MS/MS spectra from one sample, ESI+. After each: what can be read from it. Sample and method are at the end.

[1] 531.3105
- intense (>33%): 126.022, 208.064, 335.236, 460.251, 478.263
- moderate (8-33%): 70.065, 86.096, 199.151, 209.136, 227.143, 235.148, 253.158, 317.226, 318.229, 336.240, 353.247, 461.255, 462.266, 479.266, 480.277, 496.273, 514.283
Likely formula C26H43NO7S ([M+NH4]+, ion C26H47N2O7S+). Confidence 0.95. tR 3.0 min.
Fragment ions: 70.065: C4H8N+; 86.096: C5H12N+; 126.022: C2H8NO3S+; 199.151: C12H23S+; 208.064: C7H14NO4S+; 209.136: C13H21S+; 227.143: C16H19O+; 460.251: C26H38NO4S+ loss of H9NO3; 478.263: C26H40NO5S+ loss of 2 H2O + NH3; 496.273: C26H42NO6S+ loss of H2O + NH3; 514.283: C26H44NO7S+ loss of NH3
Possible structures for C26H43NO7S [M+NH4]+ (probability): 7-oxo-taurodeoxycholate, CC(CCC(=O)NCCS(=O)(=O)O)C1CCC2C3C(=O)CC4CC(O)CCC4(C)C3CC(O)C12C (0.44); something else (0.56)

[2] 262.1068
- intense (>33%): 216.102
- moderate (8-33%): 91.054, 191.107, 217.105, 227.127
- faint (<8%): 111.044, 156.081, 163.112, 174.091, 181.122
Likely formula C14H15NO4 ([M+H]+, ion C14H16NO4+). Confidence 0.97. tR 3.0 min.
Fragment ions: 91.054: C7H7+; 111.044: C6H7O2+; 156.081: C11H10N+; 163.112: C11H15O+ loss of C3HNO3; 174.091: C11H12NO+ loss of C3H4O3; 191.107: C12H15O2+ loss of C2HNO2; 216.102: C13H14NO2+ loss of CH2O2

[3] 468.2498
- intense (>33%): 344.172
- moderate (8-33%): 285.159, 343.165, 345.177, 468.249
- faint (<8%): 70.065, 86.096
No confident match or formula. tR 3.1 min.

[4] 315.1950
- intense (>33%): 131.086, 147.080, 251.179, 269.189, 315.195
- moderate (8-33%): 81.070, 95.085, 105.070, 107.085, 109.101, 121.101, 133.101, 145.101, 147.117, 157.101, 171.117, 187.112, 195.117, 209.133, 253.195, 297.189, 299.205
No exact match. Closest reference: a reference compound, C=C1CCC2C(C)(C(=O)O)CCCC2(C)C1CCC(=CCO)CO ([M+H-H2O]+ 319.2268), shifted by -4.0313 (-H4). That gives C20H27O3+. Treat the relationship as a lead only. tR 3.1 min.
Fragment ions: 81.070: C6H9+; 95.085: C7H11+; 105.070: C8H9+; 107.085: C8H11+; 109.101: C8H13+; 121.101: C9H13+; 131.086: C10H11+; 133.101: C10H13+; 145.101: C11H13+; 147.080: C10H11O+; 147.117: C11H15+; 157.101: C12H13+; 171.117: C13H15+; 187.112: C13H15O+; 195.117: C15H15+; 209.133: C16H17+; 251.179: C19H23+ loss of CH2O2 + H2O; 269.189: C19H25O+ loss of CH2O2; 315.195: C20H27O3+ precursor

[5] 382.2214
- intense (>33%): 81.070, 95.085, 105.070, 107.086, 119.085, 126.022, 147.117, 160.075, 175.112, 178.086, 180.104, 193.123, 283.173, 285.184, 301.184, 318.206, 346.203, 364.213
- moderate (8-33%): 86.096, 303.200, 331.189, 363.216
Tentative composition C20H32NO6+. Confidence 0.70. tR 3.1 min.
Fragment ions: 81.070: C6H9+; 86.096: C5H12N+; 95.085: C7H11+; 105.070: C8H9+; 107.086: C8H11+; 119.085: C9H11+; 147.117: C11H15+; 160.075: C10H10NO+; 175.112: C12H15O+; 178.086: C10H12NO2+; 193.123: C12H17O2+; 285.184: C19H25O2+ loss of CH7NO4; 318.206: C19H28NO3+ loss of CH2O2 + H2O; 346.203: C20H28NO4+ loss of 2 H2O; 364.213: C20H30NO5+ loss of H2O

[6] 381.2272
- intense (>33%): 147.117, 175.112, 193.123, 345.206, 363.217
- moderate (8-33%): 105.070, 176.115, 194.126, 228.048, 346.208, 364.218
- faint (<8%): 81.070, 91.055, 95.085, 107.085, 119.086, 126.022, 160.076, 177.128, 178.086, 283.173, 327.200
Likely formula C21H32O6 ([M+H]+, ion C21H33O6+). Confidence 0.75. tR 3.2 min.
Fragment ions: 81.070: C6H9+; 91.055: C7H7+; 95.085: C7H11+; 105.070: C8H9+; 107.085: C8H11+; 119.086: C9H11+; 147.117: C11H15+; 175.112: C12H15O+; 177.128: C12H17O+; 193.123: C12H17O2+; 345.206: C21H29O4+ loss of 2 H2O; 363.217: C21H31O5+ loss of H2O

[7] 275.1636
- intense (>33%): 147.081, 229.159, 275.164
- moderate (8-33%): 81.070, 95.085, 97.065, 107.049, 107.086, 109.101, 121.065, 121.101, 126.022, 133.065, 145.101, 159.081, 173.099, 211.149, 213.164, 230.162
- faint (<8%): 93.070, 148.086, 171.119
The ion is C17H23O3+. Confidence 1.00. tR 3.2 min.
Fragment ions: 81.070: C6H9+; 93.070: C7H9+; 95.085: C7H11+; 97.065: C6H9O+; 107.049: C7H7O+; 107.086: C8H11+; 109.101: C8H13+; 121.065: C8H9O+; 121.101: C9H13+; 133.065: C9H9O+; 145.101: C11H13+; 147.081: C10H11O+; 159.081: C11H11O+; 211.149: C16H19+ loss of CH2O2 + H2O; 213.164: C16H21+ loss of CH2O3; 229.159: C16H21O+ loss of CH2O2; 275.164: C17H23O3+ precursor

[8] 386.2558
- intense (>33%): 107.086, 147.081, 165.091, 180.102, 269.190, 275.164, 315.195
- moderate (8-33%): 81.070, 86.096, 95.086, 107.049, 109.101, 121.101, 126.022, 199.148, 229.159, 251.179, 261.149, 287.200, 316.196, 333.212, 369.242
The ion is C20H36NO6+. Confidence 0.98. tR 3.2 min.
Fragment ions: 81.070: C6H9+; 95.086: C7H11+; 107.049: C7H7O+; 107.086: C8H11+; 109.101: C8H13+; 121.101: C9H13+; 147.081: C10H11O+; 165.091: C10H13O2+; 180.102: C10H14NO2+; 199.148: C15H19+; 251.179: C19H23+; 269.190: C19H25O+; 275.164: C17H23O3+; 287.200: C19H27O2+ loss of CH9NO4; 315.195: C20H27O3+ loss of H9NO3

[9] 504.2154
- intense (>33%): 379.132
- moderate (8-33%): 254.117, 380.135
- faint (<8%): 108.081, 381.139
No annotation. tR 3.2 min.

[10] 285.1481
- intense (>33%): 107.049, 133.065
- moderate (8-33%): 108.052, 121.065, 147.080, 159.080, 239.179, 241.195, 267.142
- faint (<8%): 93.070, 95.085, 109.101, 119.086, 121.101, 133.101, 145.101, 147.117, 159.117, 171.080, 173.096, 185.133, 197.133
The ion is C18H21O3+. Confidence 1.00. tR 3.2 min.
Fragment ions: 93.070: C7H9+; 95.085: C7H11+; 107.049: C7H7O+; 109.101: C8H13+; 119.086: C9H11+; 121.065: C8H9O+; 121.101: C9H13+; 133.065: C9H9O+; 133.101: C10H13+; 145.101: C11H13+; 147.080: C10H11O+; 147.117: C11H15+; 159.080: C11H11O+; 159.117: C12H15+; 171.080: C12H11O+; 173.096: C12H13O+; 185.133: C14H17+; 197.133: C15H17+ loss of C3H4O3

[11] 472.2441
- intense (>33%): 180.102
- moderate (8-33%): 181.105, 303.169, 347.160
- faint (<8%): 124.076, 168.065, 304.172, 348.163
No annotation. tR 3.3 min.

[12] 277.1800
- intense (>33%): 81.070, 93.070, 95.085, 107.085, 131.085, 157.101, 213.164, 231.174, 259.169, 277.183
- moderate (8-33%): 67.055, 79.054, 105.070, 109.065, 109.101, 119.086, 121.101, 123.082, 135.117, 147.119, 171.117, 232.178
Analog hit: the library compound | C=C1CCC2C(C)(C(=O)O)CCCC2(C)C1CCC(=CCO)CO | [M+H-H2O]+ | delta -42.0470 | -C3H6. Ion formula C17H25O3+. The scaffold is a hypothesis. tR 3.5 min.
Fragment ions: 67.055: C5H7+; 79.054: C6H7+; 81.070: C6H9+; 93.070: C7H9+; 95.085: C7H11+; 105.070: C8H9+; 107.085: C8H11+; 109.065: C7H9O+; 109.101: C8H13+; 119.086: C9H11+; 121.101: C9H13+; 131.085: C10H11+; 135.117: C10H15+; 157.101: C12H13+; 171.117: C13H15+; 213.164: C16H21+ loss of CH2O2 + H2O; 231.174: C16H23O+ loss of CH2O2; 259.169: C17H23O2+ loss of H2O

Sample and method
Source: Mus musculus
Instrument: Q-Exactive
Preparation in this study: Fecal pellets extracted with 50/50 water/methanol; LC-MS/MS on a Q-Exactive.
Setting: In chamber
Extract: 50/50 water/methanol
Medium: high-fat diet
Material: feces
Genotype: LDLR knockout
Cage: 1
Treatment: intermittent hypoxia (IHH)
Latitude and longitude as deposited: 32.84 N, 117.26 W
Time: collection 7
Dose: 8 weeks
Study: Mouse Fecal Metabolites
MassIVE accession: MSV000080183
